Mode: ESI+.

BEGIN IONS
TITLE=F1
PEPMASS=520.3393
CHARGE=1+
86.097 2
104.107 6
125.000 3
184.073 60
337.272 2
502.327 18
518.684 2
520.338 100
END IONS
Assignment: LPC 18:2, C26H50NO7P, [M+H]+; lysophosphatidylcholine by its class-specific fragments. It comes off at 1.2 min.

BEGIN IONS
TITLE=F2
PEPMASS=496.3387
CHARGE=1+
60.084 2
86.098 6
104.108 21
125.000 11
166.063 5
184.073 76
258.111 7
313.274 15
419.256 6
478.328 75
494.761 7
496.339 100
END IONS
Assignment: Fragment formulas: 478.328 C24H49NO6P+, 419.256 C21H40O6P+, 313.274 C19H37O3+, 258.111 C8H21NO6P+, 184.073 C5H15NO4P+, 125.000 C2H6O4P+. Level 3: LPC 16:0 | C24H50NO7P | [M+H]+. It comes off at 1.5 min.

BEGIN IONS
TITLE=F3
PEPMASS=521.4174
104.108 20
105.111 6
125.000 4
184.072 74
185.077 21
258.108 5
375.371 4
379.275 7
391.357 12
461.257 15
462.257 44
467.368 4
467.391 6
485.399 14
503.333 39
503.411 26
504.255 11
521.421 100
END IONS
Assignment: Not annotated. It comes off at 1.5 min.

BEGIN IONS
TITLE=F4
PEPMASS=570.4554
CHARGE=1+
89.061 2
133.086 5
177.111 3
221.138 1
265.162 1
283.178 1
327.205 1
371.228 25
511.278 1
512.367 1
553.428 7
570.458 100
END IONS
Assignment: Ion C29H64NO9+, likely [M+NH4]+ of C29H60O9; structure open. Likely class: Organooxygen compounds. Confidence 0.96. It comes off at 2.1 min.
Candidates for C29H60O9 [M+NH4]+, with the chance of each: CCCCCCCCCCCC(C)OCCOCCOCCOCCOCCOCCOCCOCCO (0.23); CCCCCCCCCCCCCOCCOCCOCCOCCOCCOCCOCCOCCO (0.06); CCCCCCC(CCCCCC)OCCOCCOCCOCCOCCOCCOCCOCCO (in silico) (0.03); something else (0.68)

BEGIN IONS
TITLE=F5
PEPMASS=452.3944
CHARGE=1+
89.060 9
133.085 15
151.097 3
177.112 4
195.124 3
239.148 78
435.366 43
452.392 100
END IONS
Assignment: Ion C24H54NO6+, likely [M+NH4]+ of C24H50O6; structure open. Confidence 0.98. It comes off at 2.6 min.
Candidates for C24H50O6 [M+NH4]+, with the chance of each: CCCCCCCCCCCCCCOCCOCCOCCOCCOCCO (0.43); CCCCCCCCCCCCC(C)OCCOCCOCCOCCOCCO (in silico) (0.05); something else (0.52)

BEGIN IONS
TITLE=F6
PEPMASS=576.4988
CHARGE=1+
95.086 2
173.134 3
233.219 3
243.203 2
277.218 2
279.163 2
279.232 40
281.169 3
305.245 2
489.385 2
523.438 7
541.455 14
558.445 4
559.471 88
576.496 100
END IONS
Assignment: Ion C36H66NO4+, likely [M+NH4]+ of C36H62O4; structure open. Confidence 0.95. It comes off at 3.8 min.

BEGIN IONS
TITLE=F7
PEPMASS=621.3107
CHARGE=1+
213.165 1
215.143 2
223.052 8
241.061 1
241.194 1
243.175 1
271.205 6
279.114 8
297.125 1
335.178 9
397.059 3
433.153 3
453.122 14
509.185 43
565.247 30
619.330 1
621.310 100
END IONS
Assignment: Ion C33H51O7P2+, likely [M+H]+ of C33H50O7P2; structure open. Likely class: Benzene and substituted derivatives. Confidence 0.94. It comes off at 4.7 min.
Candidates for C33H50O7P2 [M+H]+, with the chance of each: CC(C)(C)c1ccc(OP2OCC3(CO2)COP(=O)(Oc2ccc(C(C)(C)C)cc2C(C)(C)C)OC3)c(C(C)(C)C)c1 (0.30); CC(C)(C)c1ccc(OP2(=O)OCC3(CO2)COP(=O)(c2ccc(C(C)(C)C)cc2C(C)(C)C)OC3)c(C(C)(C)C)c1 (in silico) (0.04); something else (0.66)

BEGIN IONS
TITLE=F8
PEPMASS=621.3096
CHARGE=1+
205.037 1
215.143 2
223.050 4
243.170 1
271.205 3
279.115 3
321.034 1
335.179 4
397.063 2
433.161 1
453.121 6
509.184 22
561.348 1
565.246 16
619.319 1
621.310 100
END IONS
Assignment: Ion C33H51O7P2+, likely [M+H]+ of C33H50O7P2; structure open. Likely class: Benzene and substituted derivatives. Confidence 0.92. It comes off at 5.0 min.
Candidates for C33H50O7P2 [M+H]+, with the chance of each: CC(C)(C)c1ccc(OP2OCC3(CO2)COP(=O)(Oc2ccc(C(C)(C)C)cc2C(C)(C)C)OC3)c(C(C)(C)C)c1 (0.30); CC(C)(C)c1ccc(OP2(=O)OCC3(CO2)COP(=O)(c2ccc(C(C)(C)C)cc2C(C)(C)C)OC3)c(C(C)(C)C)c1 (in silico) (0.04); something else (0.66)

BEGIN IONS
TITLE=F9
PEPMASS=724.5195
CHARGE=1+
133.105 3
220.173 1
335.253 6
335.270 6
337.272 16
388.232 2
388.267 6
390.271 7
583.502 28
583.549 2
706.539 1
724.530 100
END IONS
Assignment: Composition C41H75NO7P+; not identified further. Confidence 0.99. It comes off at 6.4 min.

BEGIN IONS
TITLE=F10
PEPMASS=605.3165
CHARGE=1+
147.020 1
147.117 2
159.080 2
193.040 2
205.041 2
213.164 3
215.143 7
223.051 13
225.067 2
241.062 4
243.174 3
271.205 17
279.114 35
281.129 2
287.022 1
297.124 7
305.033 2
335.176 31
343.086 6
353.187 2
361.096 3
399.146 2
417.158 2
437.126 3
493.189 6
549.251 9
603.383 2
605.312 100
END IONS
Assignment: Main product ions: 335.176 C19H28O3P+, 279.114 C15H20O3P+, 271.205 C19H27O+, 223.051 C11H12O3P+. Level 3: C33H50O6P2 | [M+H]+ | Bis (2,4-di-tert-butylphenyl) pentaerythritol diphosphite or isomer | CC(C)(C)c1ccc(OP2OCC3(CO2)COP(Oc2ccc(C(C)(C)C)cc2C(C)(C)C)OC3)c(C(C)(C)C)c1. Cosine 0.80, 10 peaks. It comes off at 7.3 min.

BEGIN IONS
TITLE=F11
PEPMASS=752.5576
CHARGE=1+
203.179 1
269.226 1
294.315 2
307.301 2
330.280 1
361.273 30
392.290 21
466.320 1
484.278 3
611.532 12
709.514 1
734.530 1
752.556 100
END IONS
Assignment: Lipid PE O-38:5 (C43H78NO7P, [M+H]+); chains and positions are not fixed. Confidence 0.99. It comes off at 7.3 min.

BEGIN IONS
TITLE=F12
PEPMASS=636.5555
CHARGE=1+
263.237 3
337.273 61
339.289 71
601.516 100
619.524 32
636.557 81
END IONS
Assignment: Fragments are those of a diacylglycerol. Mass fits DG 18:1_18:2, C39H70O5, as [M+NH4]+. Chain lengths come from the fragments; sn-positions and double-bond positions are open. It comes off at 7.6 min.

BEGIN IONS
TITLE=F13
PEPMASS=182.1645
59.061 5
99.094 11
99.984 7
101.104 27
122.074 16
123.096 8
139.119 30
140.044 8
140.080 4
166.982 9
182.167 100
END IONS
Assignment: No confident match or formula. It comes off at 8.6 min.

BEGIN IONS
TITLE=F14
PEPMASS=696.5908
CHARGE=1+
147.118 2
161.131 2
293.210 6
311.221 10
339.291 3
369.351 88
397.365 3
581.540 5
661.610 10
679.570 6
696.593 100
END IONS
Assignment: Ion C45H78NO4+, likely [M+NH4]+ of C45H74O4; structure open. Confidence 0.98. It comes off at 9.3 min.

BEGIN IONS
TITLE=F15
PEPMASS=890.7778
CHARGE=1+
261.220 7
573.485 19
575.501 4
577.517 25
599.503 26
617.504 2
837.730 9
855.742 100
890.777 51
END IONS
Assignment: Ion C55H104NO7+, likely [M+NH4]+ of C55H100O7; structure open. Confidence 0.99. It comes off at 9.3 min.

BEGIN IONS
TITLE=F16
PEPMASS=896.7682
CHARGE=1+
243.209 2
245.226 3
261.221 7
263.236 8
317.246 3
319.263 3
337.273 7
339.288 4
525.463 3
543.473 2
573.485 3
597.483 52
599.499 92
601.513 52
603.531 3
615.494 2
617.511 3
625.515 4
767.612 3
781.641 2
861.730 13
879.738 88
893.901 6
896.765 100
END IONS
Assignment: Assigned ions: 879.738 C57H99O6+, 861.730 C57H97O5+, 263.236 C18H31O+. Lipid: TG 54:6 (C57H98O6, [M+NH4]+). It comes off at 10.0 min.

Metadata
Run type: pooled QC
Method: positive mode QTOF
Project: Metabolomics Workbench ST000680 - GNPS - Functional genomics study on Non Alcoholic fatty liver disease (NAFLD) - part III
